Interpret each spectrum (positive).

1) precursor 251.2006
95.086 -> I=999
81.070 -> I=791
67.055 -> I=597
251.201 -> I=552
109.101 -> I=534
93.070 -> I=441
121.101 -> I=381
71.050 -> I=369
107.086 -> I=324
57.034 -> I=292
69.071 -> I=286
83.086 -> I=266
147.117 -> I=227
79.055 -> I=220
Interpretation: The ion is C16H27O2+. Confidence 1.00. Observed at 480 s.
Annotated peaks: 57.034 C3H5O+ loss of C13H22O | 67.055 C5H7+ loss of C11H20O2 | 69.071 C5H9+ loss of C11H18O2 | 71.050 C4H7O+ loss of C12H20O | 79.055 C6H7+ loss of C10H20O2 | 81.070 C6H9+ loss of C10H18O2 | 83.086 C6H11+ loss of C10H16O2 | 93.070 C7H9+ loss of C9H18O2 | 95.086 C7H11+ loss of C9H16O2 | 107.086 C8H11+ loss of C8H16O2 | 109.101 C8H13+ loss of C8H14O2 | 121.101 C9H13+ loss of C7H14O2 | 147.117 C11H15+ loss of C5H12O2 | 251.201 C16H27O2+ (precursor)

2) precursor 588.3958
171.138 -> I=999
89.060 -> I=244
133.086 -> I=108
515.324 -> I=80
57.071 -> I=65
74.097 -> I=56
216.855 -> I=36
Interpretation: Ion C27H58NO12+, likely [M+NH4]+ of C27H54O12; structure open. Likely class: Glycerolipids. Confidence 0.98. Observed at 473 s.
Annotated peaks: 57.071 C4H9+ | 89.060 C4H9O2+ | 133.086 C6H13O3+ | 171.138 C10H19O2+
Ranked candidates for C27H54O12 [M+NH4]+: CCCCCCCC(=O)OCCOCCOCCOCCOCC(O)COCCOCCOCCOCCO, p=48% | CCCCCCCC(=O)OCCOCCOCCOCCOCCOCCOCCOCCOCC(O)CO, p=8% | not listed, p=44%

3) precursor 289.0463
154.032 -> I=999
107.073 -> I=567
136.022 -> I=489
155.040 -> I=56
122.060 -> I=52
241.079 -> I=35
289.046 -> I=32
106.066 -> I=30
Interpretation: Ion C14H13N2OS2+, likely [M+H]+ of C14H12N2OS2; structure open. Confidence 0.97. Observed at 459 s.
Annotated peaks: 107.073 C7H9N+• | 122.060 C7H8NO+ loss of C7H5NS2 | 136.022 C7H6NS+ loss of C7H7NOS | 154.032 C7H8NOS+ loss of C7H5NS | 289.046 C14H13N2OS2+ (precursor)

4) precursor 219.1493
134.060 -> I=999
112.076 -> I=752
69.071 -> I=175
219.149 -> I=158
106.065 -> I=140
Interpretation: Ion C13H19N2O+, likely [M+H]+ of C13H18N2O; structure open. Confidence 0.96. Observed at 476 s.
Annotated peaks: 69.071 C5H9+ loss of C8H10N2O | 106.065 C7H8N+ loss of C6H11NO | 112.076 C6H10NO+ loss of C7H9N | 134.060 C8H8NO+ loss of C5H11N | 219.149 C13H19N2O+ (precursor)
Ranked candidates for C13H18N2O [M+H]+: N-methyl-N-phenylpiperidine-1-carboxamide, CN(C(=O)N1CCCCC1)c1ccccc1, p=16% | not listed, p=84%

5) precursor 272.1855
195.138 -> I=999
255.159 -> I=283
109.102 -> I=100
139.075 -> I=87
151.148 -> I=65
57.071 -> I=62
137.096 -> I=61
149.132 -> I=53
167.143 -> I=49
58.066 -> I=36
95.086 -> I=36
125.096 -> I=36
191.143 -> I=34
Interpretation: Ion C14H26NO4+, likely [M+NH4]+ of C14H22O4; structure open. Confidence 0.96. Observed at 465 s.
Annotated peaks: 57.071 C4H9+ | 109.102 C8H13+ loss of C6H13NO4 | 137.096 C9H13O+ loss of C5H13NO3 | 139.075 C8H11O2+ loss of C6H15NO2 | 149.132 C11H17+ loss of C3H9NO4 | 151.148 C11H19+ loss of C3H7NO4 | 195.138 C12H19O2+ loss of C2H7NO2 | 255.159 C14H23O4+ loss of NH3
Ranked candidates for C14H22O4 [M+NH4]+: CCC1(C(C)C)OC(=O)C(=C(C)OC(C)=O)C1C, p=16% | CC(C)(C)CC(C)(C)C1=CC(=O)OC1CC(=O)O, p=6% | CCC1(CC)OC(=O)C(=C(C)OC(C)=O)C1(C)C, p=5% | not listed, p=73%

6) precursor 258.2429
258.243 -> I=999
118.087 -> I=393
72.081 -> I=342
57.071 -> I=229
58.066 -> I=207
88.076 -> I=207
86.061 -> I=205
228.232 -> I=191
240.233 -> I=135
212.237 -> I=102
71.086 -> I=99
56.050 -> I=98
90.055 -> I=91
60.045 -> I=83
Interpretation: The ion is C15H32NO2+. Confidence 0.98. Observed at 484 s.
Annotated peaks: 56.050 C3H6N+ | 57.071 C4H9+ | 58.066 C3H8N+ | 60.045 C2H6NO+ loss of C13H26O | 71.086 C5H11+ loss of C10H21NO2 | 72.081 C4H10N+ loss of C11H22O2 | 86.061 C4H8NO+ loss of C11H24O | 88.076 C4H10NO+ loss of C11H22O | 90.055 C3H8NO2+ loss of C12H24 | 118.087 C5H12NO2+ loss of C10H20 | 228.232 C14H30NO+ loss of CH2O | 240.233 C15H30NO+ loss of H2O | 258.243 C15H32NO2+ (precursor)

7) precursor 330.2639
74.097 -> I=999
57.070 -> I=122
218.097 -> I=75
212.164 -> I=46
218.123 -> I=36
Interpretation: The ion is C18H36NO4+. Confidence 0.98. Observed at 481 s.
Annotated peaks: 57.070 C4H9+ | 74.097 C4H12N+

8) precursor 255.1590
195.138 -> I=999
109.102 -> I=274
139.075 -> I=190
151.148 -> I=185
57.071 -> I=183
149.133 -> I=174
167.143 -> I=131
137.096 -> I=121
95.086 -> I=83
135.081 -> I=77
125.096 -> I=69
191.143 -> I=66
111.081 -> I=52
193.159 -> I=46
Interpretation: Ion C14H23O4+, likely [M+H]+ of C14H22O4; structure open. Confidence 0.91. Observed at 462 s.
Annotated peaks: 57.071 C4H9+ loss of C10H14O4 | 95.086 C7H11+ loss of C7H12O4 | 109.102 C8H13+ loss of C6H10O4 | 111.081 C7H11O+ loss of C7H12O3 | 125.096 C8H13O+ loss of C6H10O3 | 135.081 C9H11O+ loss of C5H12O3 | 137.096 C9H13O+ loss of C5H10O3 | 139.075 C8H11O2+ loss of C6H12O2 | 149.133 C11H17+ loss of C3H6O4 | 151.148 C11H19+ loss of C3H4O4 | 167.143 C11H19O+ loss of C3H4O3 | 191.143 C13H19O+ loss of CH2O2 + H2O | 193.159 C13H21O+ loss of CH2O3 | 195.138 C12H19O2+ loss of C2H4O2

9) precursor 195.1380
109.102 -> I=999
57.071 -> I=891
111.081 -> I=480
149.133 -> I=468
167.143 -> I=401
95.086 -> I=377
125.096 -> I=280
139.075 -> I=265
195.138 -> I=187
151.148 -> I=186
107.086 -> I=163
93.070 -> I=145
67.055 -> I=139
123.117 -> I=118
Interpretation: The ion is C12H19O2+. Confidence 1.00. May be an in-source fragment of scan 5. Observed at 464 s.
Annotated peaks: 57.071 C4H9+ loss of C8H10O2 | 67.055 C5H7+ loss of C7H12O2 | 93.070 C7H9+ loss of C5H10O2 | 95.086 C7H11+ loss of C5H8O2 | 107.086 C8H11+ loss of C4H8O2 | 109.102 C8H13+ loss of C4H6O2 | 111.081 C7H11O+ loss of C5H8O | 123.117 C9H15+ loss of C3H4O2 | 125.096 C8H13O+ loss of C4H6O | 139.075 C8H11O2+ loss of C4H8 | 149.133 C11H17+ loss of CH2O2 | 151.148 C11H19+ loss of CO2 | 167.143 C11H19O+ loss of CO | 195.138 C12H19O2+ (precursor)

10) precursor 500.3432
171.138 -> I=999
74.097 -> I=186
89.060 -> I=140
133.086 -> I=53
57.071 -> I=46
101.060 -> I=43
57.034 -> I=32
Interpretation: Ion C23H50NO10+, likely [M+NH4]+ of C23H46O10; structure open. Confidence 0.94. Observed at 475 s.
Annotated peaks: 57.071 C4H9+ | 89.060 C4H9O2+ | 101.060 C5H9O2+ | 133.086 C6H13O3+ | 171.138 C10H19O2+
Ranked candidates for C23H46O10 [M+NH4]+: CCCCCCCC(=O)OCCOCCOCC(O)COCCOCCOCCOCCO (in silico), p=9% | CCCCCCCC(=O)OCCOCC(O)COCCOCCOCCOCCOCCO (in silico), p=7% | not listed, p=84%

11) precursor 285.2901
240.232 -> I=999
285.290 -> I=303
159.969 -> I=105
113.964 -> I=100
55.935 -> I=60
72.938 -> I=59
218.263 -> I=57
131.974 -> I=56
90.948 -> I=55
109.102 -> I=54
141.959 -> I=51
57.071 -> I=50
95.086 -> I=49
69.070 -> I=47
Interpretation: Ion C17H37N2O+, likely [M+H]+ of C17H36N2O; structure open. Confidence 0.95. Observed at 479 s.
Annotated peaks: 57.071 C4H9+ | 69.070 C5H9+ | 95.086 C7H11+ loss of C10H26N2O | 109.102 C8H13+ loss of C9H24N2O | 240.232 C15H30NO+ loss of C2H7N | 285.290 C17H37N2O+ (precursor)
Ranked candidates for C17H36N2O [M+H]+: N-[3-(Dimethylamino)propyl]dodecanamide, CCCCCCCCCCCC(=O)NCCCN(C)C, p=15% | N-[2-(dimethylamino)ethyl]tridecanamide, CCCCCCCCCCCCC(=O)NCCN(C)C, p=8% | N-[3-(ethylamino)propyl]dodecanamide, CCCCCCCCCCCC(=O)NCCCNCC, p=3% | not listed, p=74%

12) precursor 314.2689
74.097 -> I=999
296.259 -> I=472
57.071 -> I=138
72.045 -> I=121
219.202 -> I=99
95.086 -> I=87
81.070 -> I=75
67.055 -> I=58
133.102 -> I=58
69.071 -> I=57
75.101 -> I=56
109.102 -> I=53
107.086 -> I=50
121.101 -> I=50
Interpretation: The ion is C18H36NO3+. Confidence 1.00. Observed at 473 s.
Annotated peaks: 57.071 C4H9+ | 67.055 C5H7+ | 69.071 C5H9+ | 72.045 C3H6NO+ | 74.097 C4H12N+ | 81.070 C6H9+ | 95.086 C7H11+ | 107.086 C8H11+ | 109.102 C8H13+ | 121.101 C9H13+ loss of C9H23NO3 | 133.102 C10H13+ loss of C8H23NO3 | 296.259 C18H34NO2+ loss of H2O

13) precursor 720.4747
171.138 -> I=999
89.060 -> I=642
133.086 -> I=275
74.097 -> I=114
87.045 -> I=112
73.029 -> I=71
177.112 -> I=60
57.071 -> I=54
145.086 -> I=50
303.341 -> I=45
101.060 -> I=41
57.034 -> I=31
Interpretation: Ion C33H70NO15+, likely [M+NH4]+ of C33H66O15; structure open. Confidence 0.98. Observed at 488 s.
Annotated peaks: 57.071 C4H9+ | 73.029 C3H5O2+ | 87.045 C4H7O2+ | 89.060 C4H9O2+ | 101.060 C5H9O2+ | 133.086 C6H13O3+ | 145.086 C7H13O3+ | 171.138 C10H19O2+ | 177.112 C8H17O4+
Ranked candidates for C33H66O15 [M+NH4]+: CCCCCCCC(=O)OCCOCCOCCOCCOCCOCCOCCOCC(O)COCCOCCOCCOCCO (in silico), p=7% | CCCCCCCC(=O)OCCOCC(O)COCCOCCOCCOCCOCCOCCOCCOCCOCCOCCO (in silico), p=5% | CCCCCCCC(=O)OCCOCCOCCOCCOCCOCCOCCOCCOCCOCCOCCOCC(O)CO (in silico), p=3% | not listed, p=85%

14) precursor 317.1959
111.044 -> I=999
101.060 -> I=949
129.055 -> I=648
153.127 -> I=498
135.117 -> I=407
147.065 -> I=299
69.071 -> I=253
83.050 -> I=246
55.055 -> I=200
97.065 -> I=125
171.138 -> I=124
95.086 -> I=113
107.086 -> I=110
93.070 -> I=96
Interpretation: Ion C16H29O6+, likely [M+H]+ of C16H28O6; structure open. Confidence 0.96. Observed at 477 s.
Annotated peaks: 55.055 C4H7+ | 69.071 C5H9+ | 83.050 C5H7O+ | 93.070 C7H9+ | 95.086 C7H11+ | 97.065 C6H9O+ | 101.060 C5H9O2+ | 107.086 C8H11+ | 111.044 C6H7O2+ | 129.055 C6H9O3+ loss of C10H20O3 | 135.117 C10H15+ loss of C6H14O6 | 147.065 C6H11O4+ loss of C10H18O2 | 153.127 C10H17O+ loss of C6H12O5 | 171.138 C10H19O2+ loss of C6H10O4

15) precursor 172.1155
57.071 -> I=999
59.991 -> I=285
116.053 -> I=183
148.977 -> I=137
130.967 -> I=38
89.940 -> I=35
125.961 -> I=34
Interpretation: The ion is C9H18NS+. Confidence 1.00. Observed at 486 s.
Annotated peaks: 57.071 C4H9+ loss of C5H9NS | 59.991 CH2NS+ loss of C8H16 | 116.053 C5H10NS+ loss of C4H8

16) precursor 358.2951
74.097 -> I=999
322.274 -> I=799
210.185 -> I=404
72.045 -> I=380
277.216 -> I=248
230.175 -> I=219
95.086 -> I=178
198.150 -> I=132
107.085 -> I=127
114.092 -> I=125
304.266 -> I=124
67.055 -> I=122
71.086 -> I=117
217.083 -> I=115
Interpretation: The ion is C20H40NO4+. Confidence 0.92. Observed at 457 s.
Annotated peaks: 67.055 C5H7+ | 71.086 C5H11+ | 72.045 C3H6NO+ | 74.097 C4H12N+ | 95.086 C7H11+ | 107.085 C8H11+ | 114.092 C6H12NO+ | 198.150 C11H20NO2+ loss of C9H20O2 | 210.185 C13H24NO+ loss of C7H16O3 | 277.216 C18H29O2+ loss of C2H11NO2

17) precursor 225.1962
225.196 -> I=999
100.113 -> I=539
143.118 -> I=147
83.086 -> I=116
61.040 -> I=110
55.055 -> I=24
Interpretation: Best structure, with high confidence: Dicyclohexylurea, O=C(NC1CCCCC1)NC1CCCCC1 (C13H24N2O, [M+H]+). Likely class: Organic carbonic acids and derivatives. Confidence 1.00. Observed at 474 s.
Annotated peaks: 55.055 C4H7+ loss of C9H18N2O | 83.086 C6H11+ from *C1CCCCC1 | 100.113 C6H14N+ from *NC1CCCCC1 | 143.118 C7H15N2O+ from *NC(=O)NC1CCCCC1 | 225.196 C13H25N2O+ (precursor)
Ranked candidates for C13H24N2O [M+H]+: Dicyclohexylurea, O=C(NC1CCCCC1)NC1CCCCC1, p=100% | not listed, p=0%

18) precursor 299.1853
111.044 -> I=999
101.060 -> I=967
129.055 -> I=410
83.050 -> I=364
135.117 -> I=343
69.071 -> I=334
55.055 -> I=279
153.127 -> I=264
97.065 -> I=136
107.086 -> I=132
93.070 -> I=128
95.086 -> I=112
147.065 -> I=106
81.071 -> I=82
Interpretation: The ion is C16H27O5+. Confidence 1.00. Observed at 477 s.
Annotated peaks: 55.055 C4H7+ | 69.071 C5H9+ | 81.071 C6H9+ | 83.050 C5H7O+ | 93.070 C7H9+ | 95.086 C7H11+ | 97.065 C6H9O+ | 101.060 C5H9O2+ loss of C11H18O3 | 107.086 C8H11+ loss of C8H16O5 | 111.044 C6H7O2+ loss of C10H20O3 | 129.055 C6H9O3+ loss of C10H18O2 | 135.117 C10H15+ loss of C6H12O5 | 147.065 C6H11O4+ loss of C10H16O | 153.127 C10H17O+ loss of C6H10O4

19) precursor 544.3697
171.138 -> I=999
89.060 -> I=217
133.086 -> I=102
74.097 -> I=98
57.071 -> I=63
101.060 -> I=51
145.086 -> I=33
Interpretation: Ion C25H54NO11+, likely [M+NH4]+ of C25H50O11; structure open. Confidence 0.99. Observed at 478 s.
Annotated peaks: 57.071 C4H9+ | 89.060 C4H9O2+ | 101.060 C5H9O2+ | 133.086 C6H13O3+ | 171.138 C10H19O2+
Ranked candidates for C25H50O11 [M+NH4]+: CCCCCCCC(=O)OCCOCCOCCOCC(O)COCCOCCOCCOCCO (in silico), p=14% | CCCCCCCC(=O)OCCOCC(O)COCCOCCOCCOCCOCCOCCO (in silico), p=4% | CCCCCCCC(=O)OCCOCCOCCOCCOCC(O)COCCOCCOCCO (in silico), p=3% | not listed, p=79%

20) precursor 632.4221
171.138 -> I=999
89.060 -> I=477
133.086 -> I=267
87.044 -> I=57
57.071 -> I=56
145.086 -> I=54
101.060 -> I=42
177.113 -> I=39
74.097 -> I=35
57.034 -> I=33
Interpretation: Ion C29H62NO13+, likely [M+NH4]+ of C29H58O13; structure open. Confidence 0.98. Observed at 480 s.
Annotated peaks: 57.071 C4H9+ | 87.044 C4H7O2+ | 89.060 C4H9O2+ | 101.060 C5H9O2+ | 133.086 C6H13O3+ | 145.086 C7H13O3+ | 171.138 C10H19O2+
Ranked candidates for C29H58O13 [M+NH4]+: CCCCCCCC(=O)OCCOCCOCCOCCOCCOCC(O)COCCOCCOCCOCCO (in silico), p=9% | CCCCCCCC(=O)OCCOCCOCCOCCOCCOCCOCCOCCOCCOCC(O)CO (in silico), p=6% | not listed, p=85%

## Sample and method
Mass spectrometer: Q Exactive HF
Study design: Exo-metabolomics of culture supernatant from iron oxidizing bacteria, compared with medium blanks. Supernatants were solid phase extracted and analysed by untargeted LC-MS/MS.
Preparation in this study: Culture supernatant extracted by solid phase extraction (PPL); untargeted LC-MS/MS on Q Exactive HF.
This injection: run type: medium control; extract: solid phase extraction (PPL)
Study: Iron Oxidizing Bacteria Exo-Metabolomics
